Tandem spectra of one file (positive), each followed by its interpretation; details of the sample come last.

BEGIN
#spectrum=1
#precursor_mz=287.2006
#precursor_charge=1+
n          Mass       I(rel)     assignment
1          287.2003   1000       precursor
2          269.1897   460        C19H25O+ loss of H2O
3          245.1895   179
4          231.1379   367        C15H19O2+ loss of C4H8
5          227.1794   281        C17H23+ loss of C2H4O2
6          213.1274   296        C15H17O+ loss of C4H10O
7          209.1314   108
8          203.1433   193        C14H19O+ loss of C5H8O
9          199.1481   116        C15H19+ loss of C4H8O2
10         195.1166   143
11         189.1271   233        C13H17O+ loss of C6H10O
12         187.1476   164
13         187.1118   113        C13H15O+ loss of C6H12O
14         185.1326   309        C14H17+ loss of C5H10O2
15         183.1169   130        C14H15+ loss of C5H12O2
16         173.1328   306        C13H17+ loss of C6H10O2
17         171.1165   369        C13H15+ loss of C6H12O2
18         159.1168   337        C12H15+ loss of C7H12O2
19         157.1011   309        C12H13+ loss of C7H14O2
20         149.0958   111        C10H13O+ loss of C9H14O
21         145.1014   362        C11H13+ loss of C8H14O2
22         143.0853   145        C11H11+ loss of C8H16O2
23         137.0960   185        C9H13O+ loss of C10H14O
24         135.1169   262        C10H15+ loss of C9H12O2
25         133.1014   300        C10H13+ loss of C9H14O2
26         131.0850   138        C10H11+ loss of C9H16O2
27         121.1013   228        C9H13+ loss of C10H14O2
28         119.0858   230        C9H11+ loss of C10H16O2
29         109.1016   466        C8H13+ loss of C11H14O2
30         107.0859   429        C8H11+ loss of C11H16O2
31         105.0702   217        C8H9+ loss of C11H18O2
32         95.0860    280        C7H11+ loss of C12H16O2
33         95.0496    256        C6H7O+ loss of C13H20O
34         93.0703    182        C7H9+ loss of C12H18O2
35         81.0705    128        C6H9+
36         69.0705    160        C5H9+
END
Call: Composition C19H27O2+; not identified further. Retention 539 s.

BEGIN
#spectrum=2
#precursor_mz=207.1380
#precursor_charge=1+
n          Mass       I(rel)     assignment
1          207.1380   740        precursor
2          189.1273   504        C13H17O+ loss of H2O
3          174.1044   161        C12H14O+•
4          171.1170   278        C13H15+ loss of 2 H2O
5          165.1274   365        C11H17O+ loss of C2H2O
6          165.0908   86         C10H13O2+ loss of C3H6
7          164.0831   63
8          161.1323   178        C12H17+ loss of CH2O2
9          161.0965   186        C11H13O+ loss of C2H6O
10         156.0932   91
11         151.0756   336        C9H11O2+ loss of C4H8
12         149.0962   311        C10H13O+ loss of C3H6O
13         147.1168   471        C11H15+ loss of C2H4O2
14         147.0806   184        C10H11O+ loss of C3H8O
15         137.0962   120        C9H13O+ loss of C4H6O
16         133.1013   204        C10H13+ loss of C3H6O2
17         123.1171   167        C9H15+ loss of C4H4O2
18         123.0807   229        C8H11O+ loss of C5H8O
19         121.1013   220        C9H13+ loss of C4H6O2
20         119.0857   378        C9H11+ loss of C4H8O2
21         111.0808   852        C7H11O+ loss of C6H8O
22         109.1014   87         C8H13+ loss of C5H6O2
23         109.0651   1000       C7H9O+ loss of C6H10O
24         107.0860   209        C8H11+ loss of C5H8O2
25         105.0704   102        C8H9+ loss of C5H10O2
26         97.0653    307        C6H9O+ loss of C7H10O
27         95.0858    122        C7H11+ loss of C6H8O2
28         95.0494    187        C6H7O+ loss of C7H12O
29         93.0702    85         C7H9+ loss of C6H10O2
30         85.0653    224        C5H9O+ loss of C8H10O
31         85.0289    199        C4H5O2+ loss of C9H14
32         81.0703    81         C6H9+ loss of C7H10O2
33         71.0496    53         C4H7O+ loss of C9H12O
34         69.0704    107        C5H9+ loss of C8H10O2
35         69.0339    63         C4H5O+ loss of C9H14O
36         67.0547    73         C5H7+ loss of C8H12O2
END
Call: Composition C13H19O2+; not identified further. Retention 516 s.
Ranked candidates for C13H18O2 [M+H]+: 4-Oxo-b-ionone, CC(=O)C=CC1=C(C)C(=O)CCC1(C)C: 0.06; CC1=CCC2(O1)C(C)=CC(=O)CC2(C)C: 0.04; 3,5,5-trimethyl-4-[(E)-3-oxobut-1-enyl]cyclohex-3-en-1-one, CC(=O)C=CC1=C(C)CC(=O)CC1(C)C: 0.04; something else: 0.86

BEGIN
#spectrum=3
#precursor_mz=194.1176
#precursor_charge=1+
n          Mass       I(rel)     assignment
1          194.1176   1000       precursor
2          188.9242   37
3          176.1068   134        C11H14NO+ loss of H2O
4          170.9739   26
5          166.1219   48
6          165.0788   29
7          162.0544   28
8          149.0961   41         C10H13O+ loss of CH3NO
9          141.9708   32
10         138.0914   161        C8H12NO+ loss of C3H4O
11         135.0441   293        C8H7O2+ loss of C3H9N
12         121.9823   23
13         60.9449    23
14         58.0657    85         C3H8N+ loss of C8H8O2
END
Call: Composition C11H16NO2+; not identified further. Retention 530 s.

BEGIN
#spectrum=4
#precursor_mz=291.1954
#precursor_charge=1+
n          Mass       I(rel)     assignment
1          291.1956   1000       precursor
2          273.1850   226        C18H25O2+ loss of H2O
3          233.1532   180
4          215.1423   228
5          203.1430   251        C14H19O+ loss of C4H8O2
6          197.1338   132        C15H17+ loss of C3H10O3
7          187.1478   143        C14H19+ loss of C4H8O3
8          187.1118   120        C13H15O+ loss of C5H12O2
9          185.1317   207
10         175.1115   121        C12H15O+ loss of C6H12O2
11         173.1324   275        C13H17+ loss of C5H10O3
12         171.1170   175        C13H15+ loss of C5H12O3
13         165.0911   439        C10H13O2+ loss of C8H14O
14         161.1326   110        C12H17+ loss of C6H10O3
15         161.0966   278        C11H13O+ loss of C7H14O2
16         159.1166   197        C12H15+ loss of C6H12O3
17         157.1014   183        C12H13+ loss of C6H14O3
18         151.1119   126        C10H15O+ loss of C8H12O2
19         149.0957   113        C10H13O+ loss of C8H14O2
20         145.1012   237        C11H13+ loss of C7H14O3
21         137.0960   248        C9H13O+ loss of C9H14O2
22         135.0807   197        C9H11O+ loss of C9H16O2
23         133.1011   164        C10H13+ loss of C8H14O3
24         131.0856   146        C10H11+ loss of C8H16O3
25         123.0809   161        C8H11O+ loss of C10H16O2
26         121.1014   212        C9H13+ loss of C9H14O3
27         119.0859   321        C9H11+ loss of C9H16O3
28         111.0805   175        C7H11O+ loss of C11H16O2
29         109.1014   207        C8H13+ loss of C10H14O3
30         107.0860   285        C8H11+ loss of C10H16O3
31         99.0808    120        C6H11O+ loss of C12H16O2
32         97.0649    103        C6H9O+ loss of C12H18O2
33         95.0860    473        C7H11+ loss of C11H16O3
34         93.0703    132        C7H9+ loss of C11H18O3
35         85.0654    295        C5H9O+
36         81.0704    191        C6H9+
END
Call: Composition C18H27O3+; not identified further. Retention 530 s.
Ranked candidates for C18H26O3 [M+H]+: 15,16-bisnor-13-oxo-8(17),11Elabdadien-19-oic acid, C=C1CCC2C(C)(C(=O)O)CCCC2(C)C1C=CC(C)=O: 0.07; CC(=O)C=CC=C(C)C=CC1=C(C)CC(O)CC1(C)CO: 0.04; CC(=O)CCC=C(C)C=CC1=C(C)C(=O)CCC1(C)CO: 0.03; something else: 0.86

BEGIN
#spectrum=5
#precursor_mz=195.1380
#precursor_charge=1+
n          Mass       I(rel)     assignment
1          195.1376   863        precursor
2          177.1273   1000       C12H17O+ loss of H2O
3          165.1267   52
4          159.1170   790        C12H15+ loss of 2 H2O
5          149.1322   238        C11H17+ loss of CH2O2
6          149.0961   96         C10H13O+ loss of C2H6O
7          144.0934   76
8          138.0661   107
9          135.1170   129        C10H15+ loss of C2H4O2
10         135.0807   176        C9H11O+ loss of C3H8O
11         133.1016   214        C10H13+ loss of C2H6O2
12         131.0855   120        C10H11+ loss of C2H8O2
13         121.1016   271        C9H13+ loss of C3H6O2
14         121.0651   125        C8H9O+ loss of C4H10O
15         119.0859   214        C9H11+ loss of C3H8O2
16         117.0702   84         C9H9+ loss of C3H10O2
17         109.0649   218        C7H9O+ loss of C5H10O
18         107.0859   347        C8H11+ loss of C4H8O2
19         105.0701   107        C8H9+ loss of C4H10O2
20         99.0809    955        C6H11O+ loss of C6H8O
21         97.0652    206        C6H9O+ loss of C6H10O
22         95.0861    184        C7H11+ loss of C5H8O2
23         95.0498    208        C6H7O+ loss of C6H12O
24         93.0704    304        C7H9+ loss of C5H10O2
25         91.0547    82         C7H7+ loss of C5H12O2
26         85.0653    801        C5H9O+ loss of C7H10O
27         83.0859    57         C6H11+ loss of C6H8O2
28         83.0494    59         C5H7O+ loss of C7H12O
29         81.0704    785        C6H9+ loss of C6H10O2
30         79.0546    101        C6H7+ loss of C6H12O2
31         71.0498    121        C4H7O+ loss of C8H12O
32         69.0706    168        C5H9+ loss of C7H10O2
33         69.0341    126        C4H5O+ loss of C8H14O
34         67.0547    97         C5H7+ loss of C7H12O2
35         57.0341    102        C3H5O+ loss of C9H14O
36         55.0548    58         C4H7+ loss of C8H12O2
END
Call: Composition C12H19O2+; not identified further. Retention 518 s.

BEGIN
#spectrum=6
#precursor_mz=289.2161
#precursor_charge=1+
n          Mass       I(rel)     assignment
1          289.2165   654        precursor
2          271.2055   398        C19H27O+ loss of H2O
3          229.1338   679
4          223.1481   231        C17H19+ loss of C2H10O2
5          215.1428   260        C15H19O+ loss of C4H10O
6          213.1636   259        C16H21+ loss of C3H8O2
7          211.1482   231        C16H19+ loss of C3H10O2
8          206.1299   292        C13H18O2+•
9          197.1327   359
10         187.1484   410        C14H19+ loss of C5H10O2
11         185.1325   296        C14H17+ loss of C5H12O2
12         183.1173   245
13         175.1480   252        C13H19+ loss of C6H10O2
14         175.1120   237        C12H15O+ loss of C7H14O
15         173.1326   1000       C13H17+ loss of C6H12O2
16         171.1168   657        C13H15+ loss of C6H14O2
17         169.1012   269
18         159.1168   743        C12H15+ loss of C7H14O2
19         157.1013   601        C12H13+ loss of C7H16O2
20         147.1170   329        C11H15+ loss of C8H14O2
21         145.1012   694        C11H13+ loss of C8H16O2
22         143.0851   226        C11H11+ loss of C8H18O2
23         133.1011   551        C10H13+ loss of C9H16O2
24         131.0858   504        C10H11+ loss of C9H18O2
25         121.1014   341        C9H13+ loss of C10H16O2
26         119.0857   646        C9H11+ loss of C10H18O2
27         109.1015   299        C8H13+ loss of C11H16O2
28         109.0652   217        C7H9O+ loss of C12H20O
29         107.0859   732        C8H11+ loss of C11H18O2
30         105.0703   328        C8H9+ loss of C11H20O2
31         97.0653    222        C6H9O+ loss of C13H20O
32         95.0860    446        C7H11+ loss of C12H18O2
33         93.0703    393        C7H9+ loss of C12H20O2
34         81.0704    416        C6H9+
35         69.0705    259        C5H9+
36         67.0549    181        C5H7+
END
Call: C19H29O2+; most likely C19H28O2 as [M+H]+. No structure assigned. Class: Steroids and steroid derivatives. Retention 514 s.

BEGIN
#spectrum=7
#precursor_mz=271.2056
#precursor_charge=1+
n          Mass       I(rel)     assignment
1          271.2051   683        precursor
2          253.1951   405        C19H25+ loss of H2O
3          229.1335   106
4          221.2497   74
5          215.1420   93
6          213.1641   141        C16H21+ loss of C3H6O
7          213.1273   108        C15H17O+ loss of C4H10
8          211.1478   261        C16H19+ loss of C3H8O
9          197.1325   1000       C15H17+ loss of C4H10O
10         187.1480   191        C14H19+ loss of C5H8O
11         185.1324   198        C14H17+ loss of C5H10O
12         183.1169   287        C14H15+ loss of C5H12O
13         182.1091   138        C14H14+•
14         173.1324   300        C13H17+ loss of C6H10O
15         171.1169   447        C13H15+ loss of C6H12O
16         169.1017   250        C13H13+ loss of C6H14O
17         159.1169   389        C12H15+ loss of C7H12O
18         157.1012   280        C12H13+ loss of C7H14O
19         155.0854   84         C12H11+ loss of C7H16O
20         147.1165   85         C11H15+ loss of C8H12O
21         145.1012   256        C11H13+ loss of C8H14O
22         143.0856   267        C11H11+ loss of C8H16O
23         133.1014   285        C10H13+ loss of C9H14O
24         131.0853   132        C10H11+ loss of C9H16O
25         121.1012   122        C9H13+ loss of C10H14O
26         119.0858   161        C9H11+ loss of C10H16O
27         109.1015   560        C8H13+ loss of C11H14O
28         107.0859   187        C8H11+ loss of C11H16O
29         105.0702   147        C8H9+ loss of C11H18O
30         95.0862    183        C7H11+ loss of C12H16O
31         93.0701    135        C7H9+ loss of C12H18O
32         83.0860    75         C6H11+ loss of C13H16O
33         81.0704    480        C6H9+ loss of C13H18O
34         79.0548    73         C6H7+ loss of C13H20O
35         69.0705    86         C5H9+
36         67.0549    124        C5H7+
END
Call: Composition C19H27O+; not identified further. Class: Prenol lipids. May be an in-source fragment of scan 6. Retention 514 s.

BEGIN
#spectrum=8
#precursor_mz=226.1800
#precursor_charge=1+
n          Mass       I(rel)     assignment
1          226.1803   991        precursor
2          224.1766   85
3          198.1848   173
4          181.1581   154
5          180.1745   1000       C12H22N+ loss of CH2O2
6          173.1326   161
7          163.1481   608        C12H19+ loss of CH5NO2
8          138.1274   95         C9H16N+ loss of C4H8O2
9          135.1162   68         C10H15+ loss of C3H9NO2
10         131.0859   98
11         128.1071   75         C7H14NO+ loss of C6H10O
12         125.0959   74         C8H13O+ loss of C5H11NO
13         124.1118   160        C8H14N+ loss of C5H10O2
14         123.1175   65         C9H15+ loss of C4H9NO2
15         121.1015   298        C9H13+ loss of C4H11NO2
16         114.0912   133        C6H12NO+ loss of C7H12O
17         111.0806   166        C7H11O+ loss of C6H13NO
18         110.0968   82         C7H12N+ loss of C6H12O2
19         109.1013   109        C8H13+ loss of C5H11NO2
20         107.0860   379        C8H11+ loss of C5H13NO2
21         100.0759   175        C5H10NO+ loss of C8H14O
22         99.0808    83         C6H11O+ loss of C7H13NO
23         97.1017    382        C7H13+ loss of C6H11NO2
24         97.0650    161        C6H9O+ loss of C7H15NO
25         95.0861    485        C7H11+ loss of C6H13NO2
26         93.0704    245        C7H9+ loss of C6H15NO2
27         86.0606    66
28         83.0860    704        C6H11+ loss of C7H13NO2
29         81.0704    616        C6H9+ loss of C7H15NO2
30         79.0547    81         C6H7+ loss of C7H17NO2
31         71.0860    149        C5H11+ loss of C8H13NO2
32         71.0497    67         C4H7O+ loss of C9H17NO
33         69.0704    365        C5H9+ loss of C8H15NO2
34         67.0549    224        C5H7+ loss of C8H17NO2
35         57.0707    232        C4H9+ loss of C9H15NO2
36         55.0550    242        C4H7+ loss of C9H17NO2
END
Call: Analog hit: FA 13:1;O2 | [M+H-H2O]+ | delta -0.9840 | +HN -O. Ion formula C13H24NO2+. Reads as O replaced by NH (such as acid to amide). Treat the relationship as a lead only. Retention 506 s.

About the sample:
Organism or sample type: Synechocystis sp. PCC 6803 substr. GT-T
Instrument: Q Exactive HF
Sample metadata: setting: shaking flask culture; extract: solid phase extraction; material: culture supernatant
Title: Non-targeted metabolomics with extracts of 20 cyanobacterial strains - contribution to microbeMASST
